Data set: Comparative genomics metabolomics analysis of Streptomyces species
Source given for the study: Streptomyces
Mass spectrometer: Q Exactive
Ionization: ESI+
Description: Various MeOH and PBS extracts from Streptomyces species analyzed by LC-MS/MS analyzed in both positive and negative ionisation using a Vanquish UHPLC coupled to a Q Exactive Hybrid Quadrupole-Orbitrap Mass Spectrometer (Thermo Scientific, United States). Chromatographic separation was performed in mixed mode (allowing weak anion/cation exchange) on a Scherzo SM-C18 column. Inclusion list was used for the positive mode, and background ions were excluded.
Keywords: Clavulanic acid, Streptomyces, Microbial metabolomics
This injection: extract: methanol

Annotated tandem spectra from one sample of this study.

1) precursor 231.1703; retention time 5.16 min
>15%: 72.0815 [C4H10N+] / 74.9316 / 170.9555 / 188.9660 | <15%: 84.0450 / 86.0971 [C5H12N+] / 132.1019 [C6H14NO2+] / 144.0650 / 152.9453 / 173.9442 / 185.1650 / 231.1708 [precursor]
What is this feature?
C11H23N2O3+; most likely C11H22N2O3 as [M+H]+. No structure assigned. Class: Carboxylic acids and derivatives. Confidence 0.95.
Chance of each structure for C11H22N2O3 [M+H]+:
  Valylleucine, CC(C)CC(NC(=O)C(N)C(C)C)C(=O)O: 0.08
  ValylIsoleucine, CCC(C)C(NC(=O)C(N)C(C)C)C(=O)O: 0.05
  not listed: 0.87

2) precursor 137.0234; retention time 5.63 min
>15%: 81.0341 [C5H5O+] / 91.0548 / 93.0704 / 109.0287 [C6H5O2+] / 137.0236 [precursor] | <15%: 74.0193 / 79.0551 / 81.0705 / 86.0043 / 92.0583 / 93.0344 / 94.0651 / 95.0496 / 95.0863 / 109.0655 / 109.1015 / 110.0354 / 116.0059 / 119.0362 / 119.0491 / 127.0396
Annotation?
The ion is C7H5O3+. Confidence 1.00.

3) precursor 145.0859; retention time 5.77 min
>15%: 71.0499 [C4H7O+] / 99.0445 [C5H7O2+] / 127.0392 | <15%: 71.0135 / 81.0341 [C5H5O+] / 83.0134 [C4H3O2+] / 85.0290 [C4H5O2+] / 85.0653 / 87.0082 / 95.0496 / 97.0289 / 101.0234 / 103.0393 / 109.0289 / 113.0601 / 117.0549 [C5H9O3+] / 121.9665 / 122.0195 / 127.0755 / 145.0860 [precursor]
Identity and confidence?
C7H13O3+; most likely C7H12O3 as [M+H]+. No structure assigned. Confidence 0.98.
Chance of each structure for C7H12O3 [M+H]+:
  Ethyl levulinate, CCOC(=O)CCC(C)=O: 0.26
  not listed: 0.74

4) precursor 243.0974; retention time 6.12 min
>15%: 84.9602 / 127.0505 [C5H7N2O2+] / 143.0944 / 180.9847 / 193.1393 | <15%: 71.9303 / 85.0655 [C5H9O+] / 90.9484 / 99.0448 [C5H7O2+] / 102.9709 / 113.9323 / 117.0552 [C5H9O3+] / 120.9815 / 147.8505 / 149.9618 / 169.0985 [C8H13N2O2+] / 182.9817 / 182.9995 / 201.0087 / 215.1523 / 219.9672 / 227.1404 / 233.2480
Which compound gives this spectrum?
C10H15N2O5+; most likely C10H14N2O5 as [M+H]+. No structure assigned. Class: Pyrimidine nucleosides. Confidence 1.00.
Chance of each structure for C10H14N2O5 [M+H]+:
  Thymidine, Cc1cn(C2CC(O)C(CO)O2)c(=O)[nH]c1=O: 0.17
  not listed: 0.83

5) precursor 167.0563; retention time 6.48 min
>15%: 110.0352 [C4H4N3O+] / 143.9271 / 167.0564 [precursor] | <15%: 72.9377 / 83.0608 [C4H7N2+] / 84.0448 / 84.9602 / 88.9531 / 93.0703 / 102.9707 / 107.0607 / 107.0858 / 107.9063 / 113.9640 / 120.9809 / 121.0650 / 121.0759 / 121.1015 / 125.0711 / 125.9168 / 128.0455 [C4H6N3O2+] / 131.9745 / 148.9326 / 149.0235 / 149.0597 / 149.0709 / 149.9401 / 157.0109
What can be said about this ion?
C6H7N4O2+; most likely C6H6N4O2 as [M+H]+. No structure assigned. Confidence 0.97.
Chance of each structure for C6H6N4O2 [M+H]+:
  1-Methylxanthine, Cn1c(=O)[nH]c2nc[nH]c2c1=O: 0.48
  3-imino-5-methylpyrrolo[3,4-c]pyrazole-4,6-diol, Cn1c(O)c2c(c1O)C(=N)N=N2: 0.07
  not listed: 0.45
